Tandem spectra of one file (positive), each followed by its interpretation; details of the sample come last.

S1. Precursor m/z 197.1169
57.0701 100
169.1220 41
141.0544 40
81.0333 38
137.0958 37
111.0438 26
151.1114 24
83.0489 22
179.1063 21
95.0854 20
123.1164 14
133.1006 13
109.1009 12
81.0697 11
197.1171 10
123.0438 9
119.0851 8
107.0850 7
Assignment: Composition C11H17O3+; not identified further. Confidence 1.00. RT 512 s.
Annotated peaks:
- 197.1171 precursor
- 179.1063 C11H15O2+
- 169.1220 C10H17O2+
- 151.1114 C10H15O+
- 141.0544 C7H9O3+
- 137.0958 C9H13O+
- 133.1006 C10H13+
- 123.1164 C9H15+
- 123.0438 C7H7O2+
- 119.0851 C9H11+
- 111.0438 C6H7O2+
- 109.1009 C8H13+
- 107.0850 C8H11+
- 95.0854 C7H11+
- 83.0489 C5H7O+
- 81.0697 C6H9+
- 81.0333 C5H5O+
- 57.0701 C4H9+

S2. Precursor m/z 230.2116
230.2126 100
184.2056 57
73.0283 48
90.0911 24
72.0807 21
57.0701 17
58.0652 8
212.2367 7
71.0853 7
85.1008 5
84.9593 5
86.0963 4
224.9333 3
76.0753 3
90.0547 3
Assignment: Ion C13H28NO2+, likely [M+H]+ of C13H27NO2; structure open. Confidence 0.96. RT 468 s.
Annotated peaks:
- 230.2126 precursor
- 184.2056 C12H26N+
- 90.0911 C4H12NO+
- 90.0547 C3H8NO2+
- 86.0963 C5H12N+
- 85.1008 C6H13+
- 76.0753 C3H10NO+
- 73.0283 C3H5O2+
- 72.0807 C4H10N+
- 71.0853 C5H11+
- 58.0652 C3H8N+
- 57.0701 C4H9+

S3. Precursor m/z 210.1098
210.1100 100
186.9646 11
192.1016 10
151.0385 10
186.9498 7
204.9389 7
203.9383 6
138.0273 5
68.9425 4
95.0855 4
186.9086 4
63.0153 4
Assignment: No annotation. RT 503 s.

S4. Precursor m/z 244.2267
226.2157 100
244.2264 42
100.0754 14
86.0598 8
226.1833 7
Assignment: Ion C14H30NO2+, likely [M+H]+ of C14H29NO2; structure open. Confidence 0.94. RT 450 s.
Annotated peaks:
- 244.2264 precursor
- 226.2157 C14H28NO+
- 100.0754 C5H10NO+
- 86.0598 C4H8NO+

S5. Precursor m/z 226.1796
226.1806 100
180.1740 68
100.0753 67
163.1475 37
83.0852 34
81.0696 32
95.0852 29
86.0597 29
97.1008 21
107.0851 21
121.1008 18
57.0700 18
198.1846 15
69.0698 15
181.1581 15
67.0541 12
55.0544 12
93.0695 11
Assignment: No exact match. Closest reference: FA 13:1;O2 ([M+H-H2O]+ 227.1642), shifted by -0.9840 (+HN -O). Ion formula C13H24NO2+. The formula is firmer than the structure. RT 454 s.
Annotated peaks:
- 226.1806 precursor
- 181.1581 C12H21O+
- 180.1740 C12H22N+
- 163.1475 C12H19+
- 121.1008 C9H13+
- 107.0851 C8H11+
- 100.0753 C5H10NO+
- 97.1008 C7H13+
- 95.0852 C7H11+
- 93.0695 C7H9+
- 83.0852 C6H11+
- 81.0696 C6H9+
- 69.0698 C5H9+
- 67.0541 C5H7+
- 57.0700 C4H9+
- 55.0544 C4H7+

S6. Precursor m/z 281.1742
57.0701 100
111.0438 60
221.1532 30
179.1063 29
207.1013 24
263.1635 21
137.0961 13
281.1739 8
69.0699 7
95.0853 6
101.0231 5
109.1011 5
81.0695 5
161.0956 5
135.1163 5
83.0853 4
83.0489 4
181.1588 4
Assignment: Composition C16H25O4+; not identified further. Confidence 0.99. RT 510 s.
Annotated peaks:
- 281.1739 precursor
- 263.1635 C16H23O3+
- 221.1532 C14H21O2+
- 207.1013 C12H15O3+
- 181.1588 C12H21O+
- 179.1063 C11H15O2+
- 161.0956 C11H13O+
- 137.0961 C9H13O+
- 135.1163 C10H15+
- 111.0438 C6H7O2+
- 109.1011 C8H13+
- 101.0231 C4H5O3+
- 95.0853 C7H11+
- 83.0853 C6H11+
- 83.0489 C5H7O+
- 81.0695 C6H9+
- 69.0699 C5H9+
- 57.0701 C4H9+

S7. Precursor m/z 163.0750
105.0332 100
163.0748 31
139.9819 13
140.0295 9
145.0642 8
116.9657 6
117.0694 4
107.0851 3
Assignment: Composition C10H11O2+; not identified further. Confidence 1.00. RT 458 s.
Annotated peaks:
- 163.0748 precursor
- 145.0642 C10H9O+
- 105.0332 C7H5O+

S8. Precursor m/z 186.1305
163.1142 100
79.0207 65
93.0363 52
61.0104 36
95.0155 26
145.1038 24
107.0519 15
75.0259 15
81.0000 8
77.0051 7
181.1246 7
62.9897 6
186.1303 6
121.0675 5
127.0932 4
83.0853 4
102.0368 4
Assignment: No annotation. RT 415 s.

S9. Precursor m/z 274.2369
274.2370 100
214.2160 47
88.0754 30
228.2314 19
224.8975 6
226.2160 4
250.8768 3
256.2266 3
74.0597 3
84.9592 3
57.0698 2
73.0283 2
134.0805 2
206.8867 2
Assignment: Composition C15H32NO3+; not identified further. Confidence 0.95. RT 449 s.
Annotated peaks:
- 274.2370 precursor
- 256.2266 C15H30NO2+
- 228.2314 C14H30NO+
- 226.2160 C14H28NO+
- 214.2160 C13H28NO+
- 88.0754 C4H10NO+
- 74.0597 C3H8NO+
- 57.0698 C4H9+

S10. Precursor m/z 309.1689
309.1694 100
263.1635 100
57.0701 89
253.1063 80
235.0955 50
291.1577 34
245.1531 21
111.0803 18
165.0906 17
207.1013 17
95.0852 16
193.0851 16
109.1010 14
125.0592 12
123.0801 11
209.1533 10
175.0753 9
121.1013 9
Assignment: Composition C17H25O5+; not identified further. Confidence 1.00. RT 507 s.
Annotated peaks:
- 309.1694 precursor
- 291.1577 C17H23O4+
- 263.1635 C16H23O3+
- 253.1063 C13H17O5+
- 245.1531 C16H21O2+
- 235.0955 C13H15O4+
- 209.1533 C13H21O2+
- 207.1013 C12H15O3+
- 193.0851 C11H13O3+
- 175.0753 C11H11O2+
- 165.0906 C10H13O2+
- 125.0592 C7H9O2+
- 123.0801 C8H11O+
- 121.1013 C9H13+
- 111.0803 C7H11O+
- 109.1010 C8H13+
- 95.0852 C7H11+
- 57.0701 C4H9+

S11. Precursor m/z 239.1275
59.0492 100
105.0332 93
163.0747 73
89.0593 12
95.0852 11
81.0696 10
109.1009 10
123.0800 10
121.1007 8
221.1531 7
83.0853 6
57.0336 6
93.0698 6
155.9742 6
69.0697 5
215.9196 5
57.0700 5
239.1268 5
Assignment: Ion C13H19O4+, likely [M+H]+ of C13H18O4; structure open. Likely class: Benzene and substituted derivatives. Confidence 0.95. RT 463 s.
Chance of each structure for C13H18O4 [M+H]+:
- 1-(2-hydroxypropoxy)propan-2-yl benzoate, CC(O)COCC(C)OC(=O)c1ccccc1: 10%
- none of these: 90%
Annotated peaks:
- 239.1268 precursor
- 163.0747 C10H11O2+
- 123.0800 C8H11O+
- 121.1007 C9H13+
- 109.1009 C8H13+
- 105.0332 C7H5O+
- 95.0852 C7H11+
- 93.0698 C7H9+
- 89.0593 C4H9O2+
- 83.0853 C6H11+
- 81.0696 C6H9+
- 69.0697 C5H9+
- 59.0492 C3H7O+
- 57.0700 C4H9+
- 57.0336 C3H5O+

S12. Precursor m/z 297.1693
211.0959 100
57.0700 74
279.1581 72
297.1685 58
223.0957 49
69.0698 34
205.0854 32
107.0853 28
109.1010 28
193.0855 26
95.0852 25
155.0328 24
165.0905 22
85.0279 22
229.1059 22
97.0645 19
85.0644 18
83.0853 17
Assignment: Composition C16H25O5+; not identified further. Confidence 1.00. RT 420 s.
Annotated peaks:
- 297.1685 precursor
- 279.1581 C16H23O4+
- 229.1059 C11H17O5+
- 223.0957 C12H15O4+
- 211.0959 C11H15O4+
- 193.0855 C11H13O3+
- 165.0905 C10H13O2+
- 155.0328 C7H7O4+
- 109.1010 C8H13+
- 107.0853 C8H11+
- 97.0645 C6H9O+
- 95.0852 C7H11+
- 85.0644 C5H9O+
- 85.0279 C4H5O2+
- 83.0853 C6H11+
- 69.0698 C5H9+
- 57.0700 C4H9+

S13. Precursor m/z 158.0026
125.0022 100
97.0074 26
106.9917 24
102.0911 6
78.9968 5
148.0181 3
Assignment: Unassigned. RT 487 s.

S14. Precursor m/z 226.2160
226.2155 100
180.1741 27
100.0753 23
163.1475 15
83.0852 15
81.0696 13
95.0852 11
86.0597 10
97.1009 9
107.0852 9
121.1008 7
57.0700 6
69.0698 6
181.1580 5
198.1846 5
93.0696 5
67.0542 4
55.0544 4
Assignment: Composition C14H28NO+; not identified further. Confidence 0.99. RT 451 s.
Annotated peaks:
- 226.2155 precursor
- 198.1846 C12H24NO+
- 181.1580 C12H21O+
- 180.1741 C12H22N+
- 163.1475 C12H19+
- 121.1008 C9H13+
- 107.0852 C8H11+
- 100.0753 C5H10NO+
- 97.1009 C7H13+
- 95.0852 C7H11+
- 93.0696 C7H9+
- 86.0597 C4H8NO+
- 83.0852 C6H11+
- 81.0696 C6H9+
- 69.0698 C5H9+
- 67.0542 C5H7+
- 57.0700 C4H9+
- 55.0544 C4H7+

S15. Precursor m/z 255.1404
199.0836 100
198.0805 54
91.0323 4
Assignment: No confident match or formula. RT 468 s.

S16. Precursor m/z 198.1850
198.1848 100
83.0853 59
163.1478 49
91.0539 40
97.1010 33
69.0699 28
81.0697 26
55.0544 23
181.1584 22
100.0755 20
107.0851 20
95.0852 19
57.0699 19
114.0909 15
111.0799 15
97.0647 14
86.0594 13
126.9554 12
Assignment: Composition C12H24NO+; not identified further. Confidence 1.00. RT 453 s.
Annotated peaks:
- 198.1848 precursor
- 181.1584 C12H21O+
- 163.1478 C12H19+
- 114.0909 C6H12NO+
- 111.0799 C7H11O+
- 107.0851 C8H11+
- 100.0755 C5H10NO+
- 97.1010 C7H13+
- 97.0647 C6H9O+
- 95.0852 C7H11+
- 91.0539 C7H7+
- 86.0594 C4H8NO+
- 83.0853 C6H11+
- 81.0697 C6H9+
- 69.0699 C5H9+
- 57.0699 C4H9+
- 55.0544 C4H7+

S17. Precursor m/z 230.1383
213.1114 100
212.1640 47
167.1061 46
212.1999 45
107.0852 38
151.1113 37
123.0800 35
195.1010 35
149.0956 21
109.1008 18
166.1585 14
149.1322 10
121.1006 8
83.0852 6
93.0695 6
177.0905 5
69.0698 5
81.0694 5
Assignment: Ion C11H20NO4+, likely [M+NH4]+ of C11H16O4; structure open. Confidence 0.95. RT 412 s.
Annotated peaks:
- 213.1114 C11H17O4+
- 195.1010 C11H15O3+
- 177.0905 C11H13O2+
- 167.1061 C10H15O2+
- 151.1113 C10H15O+
- 149.0956 C10H13O+
- 123.0800 C8H11O+
- 121.1006 C9H13+
- 109.1008 C8H13+
- 107.0852 C8H11+
- 93.0695 C7H9+
- 83.0852 C6H11+
- 81.0694 C6H9+
- 69.0698 C5H9+

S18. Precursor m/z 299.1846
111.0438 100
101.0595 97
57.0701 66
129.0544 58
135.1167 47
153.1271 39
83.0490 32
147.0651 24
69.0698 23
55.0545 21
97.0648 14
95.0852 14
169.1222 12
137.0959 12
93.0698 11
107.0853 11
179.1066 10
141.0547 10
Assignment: Composition C16H27O5+; not identified further. Confidence 1.00. RT 512 s.
Annotated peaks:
- 179.1066 C11H15O2+
- 169.1222 C10H17O2+
- 153.1271 C10H17O+
- 147.0651 C6H11O4+
- 141.0547 C7H9O3+
- 137.0959 C9H13O+
- 135.1167 C10H15+
- 129.0544 C6H9O3+
- 111.0438 C6H7O2+
- 107.0853 C8H11+
- 101.0595 C5H9O2+
- 97.0648 C6H9O+
- 95.0852 C7H11+
- 93.0698 C7H9+
- 83.0490 C5H7O+
- 69.0698 C5H9+
- 57.0701 C4H9+
- 55.0545 C4H7+

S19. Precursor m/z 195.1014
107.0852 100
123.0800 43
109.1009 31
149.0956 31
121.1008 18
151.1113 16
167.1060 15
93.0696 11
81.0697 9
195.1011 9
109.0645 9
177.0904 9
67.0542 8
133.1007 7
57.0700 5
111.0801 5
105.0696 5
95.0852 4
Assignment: Composition C11H15O3+; not identified further. Confidence 1.00. Co-elutes with S17, which gives this ion as a fragment: possibly formed in the source. RT 413 s.
Annotated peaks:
- 195.1011 precursor
- 177.0904 C11H13O2+
- 167.1060 C10H15O2+
- 151.1113 C10H15O+
- 149.0956 C10H13O+
- 133.1007 C10H13+
- 123.0800 C8H11O+
- 121.1008 C9H13+
- 111.0801 C7H11O+
- 109.1009 C8H13+
- 109.0645 C7H9O+
- 107.0852 C8H11+
- 105.0696 C8H9+
- 95.0852 C7H11+
- 93.0696 C7H9+
- 81.0697 C6H9+
- 67.0542 C5H7+
- 57.0700 C4H9+

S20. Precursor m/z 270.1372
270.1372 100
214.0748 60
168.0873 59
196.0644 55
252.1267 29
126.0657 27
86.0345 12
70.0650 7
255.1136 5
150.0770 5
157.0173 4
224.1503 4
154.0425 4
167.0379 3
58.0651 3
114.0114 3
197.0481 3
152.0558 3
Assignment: Ion C11H20N5OS+, likely [M+H]+ of C11H19N5OS; structure open. Confidence 0.99. RT 437 s.
Chance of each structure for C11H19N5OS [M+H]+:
- CS(=O)c1nc(NC2CC2)nc(NC(C)(C)C)n1: 49%
- none of these: 51%
Annotated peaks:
- 270.1372 precursor
- 252.1267 C11H18N5S+
- 224.1503 C10H18N5O+
- 214.0748 C7H12N5OS+
- 197.0481 C7H9N4OS+
- 196.0644 C7H10N5S+
- 168.0873 C6H10N5O+
- 167.0379 C6H7N4S+
- 157.0173 C4H5N4OS+
- 154.0425 C6H8N3S+
- 152.0558 C5H6N5O+
- 150.0770 C6H8N5+
- 126.0657 C5H8N3O+
- 114.0114 C3H4N3S+
- 70.0650 C4H8N+
- 58.0651 C3H8N+

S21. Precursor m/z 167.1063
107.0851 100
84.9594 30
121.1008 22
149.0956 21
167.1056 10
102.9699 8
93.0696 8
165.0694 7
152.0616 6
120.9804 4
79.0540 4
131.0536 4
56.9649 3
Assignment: Composition C10H15O2+; not identified further. Confidence 1.00. RT 414 s.
Annotated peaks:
- 167.1056 precursor
- 149.0956 C10H13O+
- 121.1008 C9H13+
- 107.0851 C8H11+
- 93.0696 C7H9+
- 79.0540 C6H7+

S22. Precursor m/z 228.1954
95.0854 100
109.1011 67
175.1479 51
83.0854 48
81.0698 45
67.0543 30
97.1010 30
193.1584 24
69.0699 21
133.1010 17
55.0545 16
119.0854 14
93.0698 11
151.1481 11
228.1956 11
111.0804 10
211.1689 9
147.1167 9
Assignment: Composition C13H26NO2+; not identified further. Confidence 1.00. RT 505 s.
Annotated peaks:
- 228.1956 precursor
- 211.1689 C13H23O2+
- 193.1584 C13H21O+
- 175.1479 C13H19+
- 151.1481 C11H19+
- 147.1167 C11H15+
- 133.1010 C10H13+
- 119.0854 C9H11+
- 111.0804 C7H11O+
- 109.1011 C8H13+
- 97.1010 C7H13+
- 95.0854 C7H11+
- 93.0698 C7H9+
- 83.0854 C6H11+
- 81.0698 C6H9+
- 69.0699 C5H9+
- 67.0543 C5H7+
- 55.0545 C4H7+

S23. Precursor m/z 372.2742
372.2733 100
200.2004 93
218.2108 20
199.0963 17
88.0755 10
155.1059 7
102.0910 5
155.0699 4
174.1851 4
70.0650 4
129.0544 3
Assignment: Ion formula probably C20H38NO5+. Confidence 0.66. RT 459 s.
Annotated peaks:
- 372.2733 precursor
- 218.2108 C12H28NO2+
- 200.2004 C12H26NO+
- 199.0963 C10H15O4+
- 174.1851 C10H24NO+
- 155.1059 C9H15O2+
- 155.0699 C8H11O3+
- 102.0910 C5H12NO+
- 88.0755 C4H10NO+
- 70.0650 C4H8N+

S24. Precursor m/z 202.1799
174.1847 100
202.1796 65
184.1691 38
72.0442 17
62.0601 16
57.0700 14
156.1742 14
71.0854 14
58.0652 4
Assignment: Ion C11H24NO2+, likely [M+H]+ of C11H23NO2; structure open. Likely class: Carboxylic acids and derivatives. Confidence 0.99. RT 486 s.
Chance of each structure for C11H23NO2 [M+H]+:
- CCCCCCCCN(C=O)CCO (in silico): 19%
- none of these: 81%
Annotated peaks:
- 202.1796 precursor
- 184.1691 C11H22NO+
- 174.1847 C10H24NO+
- 156.1742 C10H22N+
- 72.0442 C3H6NO+
- 71.0854 C5H11+
- 62.0601 C2H8NO+
- 57.0700 C4H9+

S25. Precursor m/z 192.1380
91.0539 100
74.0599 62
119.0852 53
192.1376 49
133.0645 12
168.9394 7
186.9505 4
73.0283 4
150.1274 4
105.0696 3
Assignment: Ion C12H18NO+, likely [M+H]+ of C12H17NO; structure open. Confidence 0.97. RT 432 s.
Chance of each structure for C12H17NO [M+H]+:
- N-methyl-N-(1-phenylpropan-2-yl)acetamide, CC(=O)N(C)C(C)Cc1ccccc1: 30%
- none of these: 70%
Annotated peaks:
- 192.1376 precursor
- 133.0645 C9H9O+
- 119.0852 C9H11+
- 91.0539 C7H7+
- 74.0599 C3H8NO+

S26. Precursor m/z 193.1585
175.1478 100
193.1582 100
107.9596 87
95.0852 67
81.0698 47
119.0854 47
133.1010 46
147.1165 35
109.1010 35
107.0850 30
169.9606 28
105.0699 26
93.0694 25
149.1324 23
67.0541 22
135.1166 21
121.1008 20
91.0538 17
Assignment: Composition C13H21O+; not identified further. May be an in-source fragment. Confidence 1.00. RT 510 s.
Annotated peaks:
- 193.1582 precursor
- 175.1478 C13H19+
- 149.1324 C11H17+
- 147.1165 C11H15+
- 135.1166 C10H15+
- 133.1010 C10H13+
- 121.1008 C9H13+
- 119.0854 C9H11+
- 109.1010 C8H13+
- 107.0850 C8H11+
- 105.0699 C8H9+
- 95.0852 C7H11+
- 93.0694 C7H9+
- 91.0538 C7H7+
- 81.0698 C6H9+
- 67.0541 C5H7+

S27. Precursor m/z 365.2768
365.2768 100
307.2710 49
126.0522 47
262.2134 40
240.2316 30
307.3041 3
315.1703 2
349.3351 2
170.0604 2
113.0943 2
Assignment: [M+Na]+ of C19H38N2O3: Lauramidopropyl betaine, CCCCCCCCCCCC(=O)NCCC[N+](C)(C)CC(=O)[O-], or an isomer much like it. Confidence 0.94. RT 505 s.
Chance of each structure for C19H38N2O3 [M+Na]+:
- Lauramidopropyl betaine, CCCCCCCCCCCC(=O)NCCC[N+](C)(C)CC(=O)[O-]: 94%
- none of these: 6%
Annotated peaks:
- 365.2768 precursor
- 307.2710 C17H36N2NaO+
- 262.2134 C15H29NNaO+
- 240.2316 C15H30NO+
- 126.0522 C4H9NNaO2+

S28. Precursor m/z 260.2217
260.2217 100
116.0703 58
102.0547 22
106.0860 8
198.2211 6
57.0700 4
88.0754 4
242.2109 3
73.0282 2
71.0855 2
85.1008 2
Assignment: Composition C14H30NO3+; not identified further. Confidence 0.98. RT 456 s.
Annotated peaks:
- 260.2217 precursor
- 242.2109 C14H28NO2+
- 198.2211 C13H28N+
- 116.0703 C5H10NO2+
- 106.0860 C4H12NO2+
- 102.0547 C4H8NO2+
- 88.0754 C4H10NO+
- 73.0282 C3H5O2+
- 57.0700 C4H9+

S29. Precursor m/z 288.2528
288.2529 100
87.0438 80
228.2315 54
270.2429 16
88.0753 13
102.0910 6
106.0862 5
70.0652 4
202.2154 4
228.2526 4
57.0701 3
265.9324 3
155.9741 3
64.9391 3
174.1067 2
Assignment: Ion C16H34NO3+, likely [M+H]+ of C16H33NO3; structure open. Confidence 0.90. RT 477 s.
Chance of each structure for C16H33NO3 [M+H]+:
- CCCCCCCCCCN(CCO)CCOC(C)=O (in silico): 20%
- none of these: 80%
Annotated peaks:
- 288.2529 precursor
- 270.2429 C16H32NO2+
- 228.2315 C14H30NO+
- 202.2154 C12H28NO+
- 106.0862 C4H12NO2+
- 102.0910 C5H12NO+
- 88.0753 C4H10NO+
- 87.0438 C4H7O2+
- 70.0652 C4H8N+

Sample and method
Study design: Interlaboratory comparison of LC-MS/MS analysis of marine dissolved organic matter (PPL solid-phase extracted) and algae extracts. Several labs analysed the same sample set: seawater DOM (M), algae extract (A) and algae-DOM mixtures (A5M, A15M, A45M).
Method: laboratory 16
Run type: blank
Title: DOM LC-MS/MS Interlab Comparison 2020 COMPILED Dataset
